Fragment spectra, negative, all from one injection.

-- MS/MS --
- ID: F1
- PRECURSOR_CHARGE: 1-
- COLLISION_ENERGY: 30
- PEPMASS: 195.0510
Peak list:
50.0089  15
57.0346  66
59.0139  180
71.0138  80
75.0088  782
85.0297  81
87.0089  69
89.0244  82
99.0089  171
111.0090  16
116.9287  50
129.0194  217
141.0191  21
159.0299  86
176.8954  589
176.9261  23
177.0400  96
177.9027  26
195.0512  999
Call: C6H12O7, [M-H]-: Gluconic acid or an isomer (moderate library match). O=C(O)C(O)C(O)C(O)C(O)CO. Observed at 4.7 min.
Annotated peaks: 57.0346: C3H5O-; 59.0139: C2H3O2-; 71.0138: C3H3O2-; 75.0088: C2H3O3-; 85.0297: C4H5O2-; 87.0089: C3H3O3-; 89.0244: C3H5O3-; 99.0089: C4H3O3- (loss of C2H8O4); 111.0090: C5H3O3- (loss of CH8O4); 129.0194: C5H5O4- (loss of CH6O3); 141.0191: C6H5O4- (loss of 3 H2O); 159.0299: C6H7O5- (loss of 2 H2O); 177.0400: C6H9O6- (loss of H2O); 195.0512: C6H11O7- (precursor)

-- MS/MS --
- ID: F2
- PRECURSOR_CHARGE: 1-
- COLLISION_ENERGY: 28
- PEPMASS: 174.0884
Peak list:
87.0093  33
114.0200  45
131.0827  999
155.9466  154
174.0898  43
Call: Ion C6H12N3O3-, likely [M-H]- of C6H13N3O3; structure open. Estimated probability 0.97. Observed at 4.8 min.
Annotated peaks: 114.0200: C4H4NO3- (loss of C2H8N2); 131.0827: C5H11N2O2- (loss of HNCO); 174.0898: C6H12N3O3- (precursor)
Ranked candidates for C6H13N3O3 [M-H]-: 16% Citrulline, NC(=O)NCCCC(N)C(=O)O; 4% 5-amino-2-(carbamoylamino)pentanoic acid, NCCCC(NC(N)=O)C(=O)O; 80% something else

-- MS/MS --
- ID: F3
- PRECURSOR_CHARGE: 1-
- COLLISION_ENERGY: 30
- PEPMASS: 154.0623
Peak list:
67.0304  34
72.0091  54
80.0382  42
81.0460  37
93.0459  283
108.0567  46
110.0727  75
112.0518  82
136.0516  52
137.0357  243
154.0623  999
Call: [M-H]- of histidine (C6H9N3O2); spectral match. NC(Cc1cnc[nH]1)C(=O)O. Observed at 4.7 min.
Annotated peaks: 72.0091: C2H2NO2- (loss of C4H6N2); 80.0382: C4H4N2-•; 81.0460: C4H5N2- from *Cc1cnc[nH]1; 93.0459: C5H5N2- (loss of CH3NO2); 108.0567: C5H6N3- (loss of CH2O2); 110.0727: C5H8N3- (loss of CO2); 136.0516: C6H6N3O- (loss of H2O); 137.0357: C6H5N2O2- (loss of NH3); 154.0623: C6H8N3O2- (precursor)

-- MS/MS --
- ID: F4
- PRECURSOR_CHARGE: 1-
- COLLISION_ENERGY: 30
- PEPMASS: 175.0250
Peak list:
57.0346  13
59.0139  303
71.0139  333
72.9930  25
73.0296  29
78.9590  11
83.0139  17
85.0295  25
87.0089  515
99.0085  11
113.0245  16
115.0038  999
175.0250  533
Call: Ascorbic acid, C6H8O6, [M-H]-, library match (level 2). SMILES C1(O)=C(O)C(C(O)CO)OC1=O The spectrum does not separate it from OCC(O)c1oc(O)c(O)c1O. Observed at 4.6 min.
Annotated peaks: 59.0139: C2H3O2-; 71.0139: C3H3O2-; 72.9930: C2HO3-; 73.0296: C3H5O2-; 83.0139: C4H3O2- (loss of C2H4O4); 85.0295: C4H5O2- (loss of C2H2O4); 87.0089: C3H3O3- (loss of C3H4O3); 99.0085: C4H3O3- (loss of C2H4O3); 113.0245: C5H5O3- (loss of CH2O3); 115.0038: C4H3O4- (loss of C2H4O2); 175.0250: C6H7O6- (precursor)

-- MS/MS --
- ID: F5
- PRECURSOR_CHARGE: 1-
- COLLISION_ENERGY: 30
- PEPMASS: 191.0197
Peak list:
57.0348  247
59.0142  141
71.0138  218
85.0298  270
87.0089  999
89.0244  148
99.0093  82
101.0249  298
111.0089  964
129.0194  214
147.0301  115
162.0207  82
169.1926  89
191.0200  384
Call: Ion C6H7O7-, likely [M-H]- of C6H8O7; structure open. Estimated probability 0.96. Observed at 4.8 min.
Annotated peaks: 57.0348: C3H5O-; 59.0142: C2H3O2-; 71.0138: C3H3O2-; 85.0298: C4H5O2-; 87.0089: C3H3O3-; 89.0244: C3H5O3-; 99.0093: C4H3O3- (loss of C2H4O4); 101.0249: C4H5O3- (loss of C2H2O4); 111.0089: C5H3O3- (loss of CH4O4); 129.0194: C5H5O4- (loss of CH2O3); 147.0301: C5H7O5- (loss of CO2); 191.0200: C6H7O7- (precursor)
Ranked candidates for C6H8O7 [M-H]-: 43% Citric acid, O=C(O)CC(O)(CC(=O)O)C(=O)O; 8% Isocitric acid, O=C(O)CC(C(=O)O)C(O)C(=O)O; 7% 2,3,4,5-tetrahydroxy-6-oxohex-2-enoic acid, O=CC(O)C(O)C(O)=C(O)C(=O)O; 42% something else

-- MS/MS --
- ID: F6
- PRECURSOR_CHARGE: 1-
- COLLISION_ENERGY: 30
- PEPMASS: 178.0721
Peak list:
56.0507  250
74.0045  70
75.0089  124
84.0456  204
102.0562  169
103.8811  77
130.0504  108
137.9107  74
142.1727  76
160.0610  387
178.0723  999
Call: Composition C6H12NO5-; not identified further. Estimated probability 1.00. Observed at 4.5 min.
Annotated peaks: 56.0507: C3H6N-; 75.0089: C2H3O3-; 84.0456: C4H6NO- (loss of C2H6O4); 102.0562: C4H8NO2- (loss of C2H4O3); 130.0504: C5H8NO3- (loss of CH4O2); 160.0610: C6H10NO4- (loss of H2O); 178.0723: C6H12NO5- (precursor)
Ranked candidates for C6H13NO5 [M-H]-: 46% Tricine, O=C(O)CNC(CO)(CO)CO; 13% 2-(2,3,4-trihydroxybutylamino)acetic acid, O=C(O)CNCC(O)C(O)CO; 3% O=C(O)C[N+]([O-])(CCO)CCO (in silico); 38% something else

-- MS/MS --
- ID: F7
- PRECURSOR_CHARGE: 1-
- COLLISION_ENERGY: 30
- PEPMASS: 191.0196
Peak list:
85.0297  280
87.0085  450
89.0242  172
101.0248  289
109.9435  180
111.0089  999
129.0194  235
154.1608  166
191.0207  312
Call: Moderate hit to Citric acid, O=C(O)CC(O)(CC(=O)O)C(=O)O; C6H8O7 as [M-H]-. The formula is firmer than the structure. Observed at 4.4 min.
Annotated peaks: 85.0297: C4H5O2-; 87.0085: C3H3O3-; 101.0248: C4H5O3- (loss of C2H2O4); 111.0089: C5H3O3- (loss of CH4O4); 129.0194: C5H5O4- (loss of CH2O3); 191.0207: C6H7O7- (precursor)

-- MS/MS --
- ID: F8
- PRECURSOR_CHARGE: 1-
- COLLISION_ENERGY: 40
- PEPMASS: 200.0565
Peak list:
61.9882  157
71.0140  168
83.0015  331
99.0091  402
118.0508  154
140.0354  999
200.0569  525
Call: Ion formula probably C8H10NO5-. Estimated probability 0.68. Observed at 4.8 min.
Annotated peaks: 71.0140: C3H3O2-; 83.0015: C3HNO2-•; 99.0091: C4H3O3-; 118.0508: C4H8NO3- (loss of C4H2O2); 140.0354: C6H6NO3- (loss of C2H4O2); 200.0569: C8H10NO5- (precursor)

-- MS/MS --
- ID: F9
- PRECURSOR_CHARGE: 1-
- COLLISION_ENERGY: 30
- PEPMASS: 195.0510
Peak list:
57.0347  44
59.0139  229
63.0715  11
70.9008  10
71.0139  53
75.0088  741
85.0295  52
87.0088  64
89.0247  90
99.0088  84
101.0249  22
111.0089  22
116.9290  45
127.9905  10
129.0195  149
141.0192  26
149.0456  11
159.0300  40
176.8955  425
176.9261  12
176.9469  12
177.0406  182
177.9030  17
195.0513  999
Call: Formula C6H12O7, ion [M-H]-. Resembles Gluconic acid (OC(C(O)C(=O)O)C(O)C(O)CO) but not peak for peak; possibly an isomer. Observed at 4.5 min.
Annotated peaks: 57.0347: C3H5O-; 59.0139: C2H3O2-; 71.0139: C3H3O2-; 75.0088: C2H3O3-; 85.0295: C4H5O2-; 87.0088: C3H3O3-; 89.0247: C3H5O3-; 99.0088: C4H3O3- (loss of C2H8O4); 101.0249: C4H5O3- (loss of C2H6O4); 111.0089: C5H3O3- (loss of CH8O4); 129.0195: C5H5O4- (loss of CH6O3); 141.0192: C6H5O4- (loss of 3 H2O); 159.0300: C6H7O5- (loss of 2 H2O); 177.0406: C6H9O6- (loss of H2O); 195.0513: C6H11O7- (precursor)

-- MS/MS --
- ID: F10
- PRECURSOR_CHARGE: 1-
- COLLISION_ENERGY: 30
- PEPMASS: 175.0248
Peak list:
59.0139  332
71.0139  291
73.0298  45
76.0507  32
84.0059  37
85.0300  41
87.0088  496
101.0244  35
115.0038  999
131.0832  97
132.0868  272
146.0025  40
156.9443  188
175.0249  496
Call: [M-H]-, C6H8O6, O=C1OC(C(O)CO)C(O)=C1O, Ascorbic acid [level 2] The spectrum does not separate it from OCC(O)c1oc(O)c(O)c1O. Observed at 4.7 min.
Annotated peaks: 59.0139: C2H3O2-; 71.0139: C3H3O2-; 73.0298: C3H5O2-; 85.0300: C4H5O2- (loss of C2H2O4); 87.0088: C3H3O3- (loss of C3H4O3); 101.0244: C4H5O3- (loss of C2H2O3); 115.0038: C4H3O4- (loss of C2H4O2); 175.0249: C6H7O6- (precursor)

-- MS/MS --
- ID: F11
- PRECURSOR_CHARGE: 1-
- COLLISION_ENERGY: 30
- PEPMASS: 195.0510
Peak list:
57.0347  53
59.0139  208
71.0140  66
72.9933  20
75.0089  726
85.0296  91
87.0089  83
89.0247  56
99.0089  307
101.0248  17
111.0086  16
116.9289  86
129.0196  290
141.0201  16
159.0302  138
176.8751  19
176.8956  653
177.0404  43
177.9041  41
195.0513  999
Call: Tentative: Gluconic acid (C6H12O7, [M-H]-), O=C(O)C(O)C(O)C(O)C(O)CO, or a close isomer. Regioisomers cannot be ruled out by MS2. Observed at 4.8 min.
Annotated peaks: 57.0347: C3H5O-; 59.0139: C2H3O2-; 71.0140: C3H3O2-; 72.9933: C2HO3-; 75.0089: C2H3O3-; 85.0296: C4H5O2-; 87.0089: C3H3O3-; 89.0247: C3H5O3-; 99.0089: C4H3O3- (loss of C2H8O4); 101.0248: C4H5O3- (loss of C2H6O4); 111.0086: C5H3O3- (loss of CH8O4); 129.0196: C5H5O4- (loss of CH6O3); 141.0201: C6H5O4- (loss of 3 H2O); 159.0302: C6H7O5- (loss of 2 H2O); 177.0404: C6H9O6- (loss of H2O); 195.0513: C6H11O7- (precursor)

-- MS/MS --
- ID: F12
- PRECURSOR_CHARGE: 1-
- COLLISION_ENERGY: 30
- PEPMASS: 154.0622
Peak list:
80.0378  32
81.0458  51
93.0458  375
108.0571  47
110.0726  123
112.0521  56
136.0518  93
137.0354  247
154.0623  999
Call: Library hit: histidine; C6H9N3O2; [M-H]-; NC(Cc1cnc[nH]1)C(=O)O. Observed at 4.8 min.
Annotated peaks: 81.0458: C4H5N2- from *Cc1cnc[nH]1; 93.0458: C5H5N2- (loss of CH3NO2); 108.0571: C5H6N3- (loss of CH2O2); 110.0726: C5H8N3- (loss of CO2); 136.0518: C6H6N3O- (loss of H2O); 137.0354: C6H5N2O2- (loss of NH3); 154.0623: C6H8N3O2- (precursor)

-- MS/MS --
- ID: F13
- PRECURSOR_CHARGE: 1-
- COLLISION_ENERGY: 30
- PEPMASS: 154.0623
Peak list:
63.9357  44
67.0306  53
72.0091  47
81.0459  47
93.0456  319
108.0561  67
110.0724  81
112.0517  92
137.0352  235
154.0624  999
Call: Composition C6H8N3O2-; not identified further. Estimated probability 1.00. Observed at 4.6 min.
Annotated peaks: 67.0306: C3H3N2- (loss of C3H5NO2); 72.0091: C2H2NO2- (loss of C4H6N2); 81.0459: C4H5N2- (loss of C2H3NO2); 93.0456: C5H5N2- (loss of CH3NO2); 108.0561: C5H6N3- (loss of CH2O2); 110.0724: C5H8N3- (loss of CO2); 112.0517: C4H6N3O- (loss of C2H2O); 137.0352: C6H5N2O2- (loss of NH3); 154.0624: C6H8N3O2- (precursor)

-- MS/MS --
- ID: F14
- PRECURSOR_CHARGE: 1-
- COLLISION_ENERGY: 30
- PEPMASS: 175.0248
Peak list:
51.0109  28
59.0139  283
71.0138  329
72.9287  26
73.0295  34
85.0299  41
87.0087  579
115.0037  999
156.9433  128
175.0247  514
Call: [M-H]- of Ascorbic acid (C6H8O6); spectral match. O=C1OC(C(O)CO)C(O)=C1O Ambiguous: OCC(O)c1oc(O)c(O)c1O fits too. Observed at 4.6 min.
Annotated peaks: 59.0139: C2H3O2-; 71.0138: C3H3O2-; 73.0295: C3H5O2-; 85.0299: C4H5O2- (loss of C2H2O4); 87.0087: C3H3O3- (loss of C3H4O3); 115.0037: C4H3O4- (loss of C2H4O2); 175.0247: C6H7O6- (precursor)

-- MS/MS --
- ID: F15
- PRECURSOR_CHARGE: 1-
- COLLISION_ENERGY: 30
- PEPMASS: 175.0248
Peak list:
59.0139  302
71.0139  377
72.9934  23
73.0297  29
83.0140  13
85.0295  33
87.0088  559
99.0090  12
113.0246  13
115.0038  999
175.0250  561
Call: [M-H]- of Ascorbic acid (C6H8O6); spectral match. O=C1OC(C(O)CO)C(O)=C1O Alternative with the same formula: OCC(O)c1oc(O)c(O)c1O. Observed at 4.5 min.
Annotated peaks: 59.0139: C2H3O2-; 71.0139: C3H3O2-; 72.9934: C2HO3-; 73.0297: C3H5O2-; 83.0140: C4H3O2- (loss of C2H4O4); 85.0295: C4H5O2- (loss of C2H2O4); 87.0088: C3H3O3- (loss of C3H4O3); 99.0090: C4H3O3- (loss of C2H4O3); 113.0246: C5H5O3- (loss of CH2O3); 115.0038: C4H3O4- (loss of C2H4O2); 175.0250: C6H7O6- (precursor)

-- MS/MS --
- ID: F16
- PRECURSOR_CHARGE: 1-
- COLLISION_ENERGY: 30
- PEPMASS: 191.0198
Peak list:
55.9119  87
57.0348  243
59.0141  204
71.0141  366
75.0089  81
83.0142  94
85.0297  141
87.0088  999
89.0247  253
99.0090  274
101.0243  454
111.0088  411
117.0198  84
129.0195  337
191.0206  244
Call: Ion C6H7O7-, likely [M-H]- of C6H8O7; structure open. Estimated probability 0.97. Observed at 4.7 min.
Annotated peaks: 57.0348: C3H5O-; 59.0141: C2H3O2-; 71.0141: C3H3O2-; 75.0089: C2H3O3-; 83.0142: C4H3O2-; 85.0297: C4H5O2-; 87.0088: C3H3O3-; 89.0247: C3H5O3-; 99.0090: C4H3O3- (loss of C2H4O4); 101.0243: C4H5O3- (loss of C2H2O4); 111.0088: C5H3O3- (loss of CH4O4); 117.0198: C4H5O4- (loss of C2H2O3); 129.0195: C5H5O4- (loss of CH2O3); 191.0206: C6H7O7- (precursor)
Ranked candidates for C6H8O7 [M-H]-: 38% O=C(O)C(=O)C(=O)C(O)C(O)CO; 62% something else

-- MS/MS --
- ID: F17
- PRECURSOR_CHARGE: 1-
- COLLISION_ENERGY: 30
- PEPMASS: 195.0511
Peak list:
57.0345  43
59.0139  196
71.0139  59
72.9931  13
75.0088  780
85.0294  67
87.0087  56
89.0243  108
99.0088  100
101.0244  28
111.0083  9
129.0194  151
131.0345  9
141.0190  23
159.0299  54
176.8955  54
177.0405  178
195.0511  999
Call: Tentative: Gluconic acid (C6H12O7, [M-H]-), C(O)(C(O)CO)C(O)C(O)C(=O)O, or a close isomer. Observed at 4.6 min.
Annotated peaks: 57.0345: C3H5O-; 59.0139: C2H3O2-; 71.0139: C3H3O2-; 72.9931: C2HO3-; 75.0088: C2H3O3-; 85.0294: C4H5O2-; 87.0087: C3H3O3-; 89.0243: C3H5O3-; 99.0088: C4H3O3- (loss of C2H8O4); 101.0244: C4H5O3- (loss of C2H6O4); 111.0083: C5H3O3- (loss of CH8O4); 129.0194: C5H5O4- (loss of CH6O3); 141.0190: C6H5O4- (loss of 3 H2O); 159.0299: C6H7O5- (loss of 2 H2O); 177.0405: C6H9O6- (loss of H2O); 195.0511: C6H11O7- (precursor)

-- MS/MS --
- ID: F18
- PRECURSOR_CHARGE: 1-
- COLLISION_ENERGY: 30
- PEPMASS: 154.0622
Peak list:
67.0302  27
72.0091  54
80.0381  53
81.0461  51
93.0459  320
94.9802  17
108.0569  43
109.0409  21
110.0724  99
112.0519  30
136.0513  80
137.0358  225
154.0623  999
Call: [M-H]-, C6H9N3O2, NC(Cc1cnc[nH]1)C(=O)O, histidine [level 2]. Observed at 4.5 min.
Annotated peaks: 67.0302: C3H3N2- (loss of C3H5NO2); 72.0091: C2H2NO2- (loss of C4H6N2); 80.0381: C4H4N2-•; 81.0461: C4H5N2- from *Cc1cnc[nH]1; 93.0459: C5H5N2- (loss of CH3NO2); 108.0569: C5H6N3- (loss of CH2O2); 109.0409: C5H5N2O- (loss of CH3NO); 110.0724: C5H8N3- (loss of CO2); 136.0513: C6H6N3O- (loss of H2O); 137.0358: C6H5N2O2- (loss of NH3); 154.0623: C6H8N3O2- (precursor)

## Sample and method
Instrument: Thermo Orbitrap Exploris 120
Sample: run type: pooled QC; material: Colon; chromatography: HILIC; Premier ZHILIC column (2.1 × 100 mm, 1.7 μm)
Data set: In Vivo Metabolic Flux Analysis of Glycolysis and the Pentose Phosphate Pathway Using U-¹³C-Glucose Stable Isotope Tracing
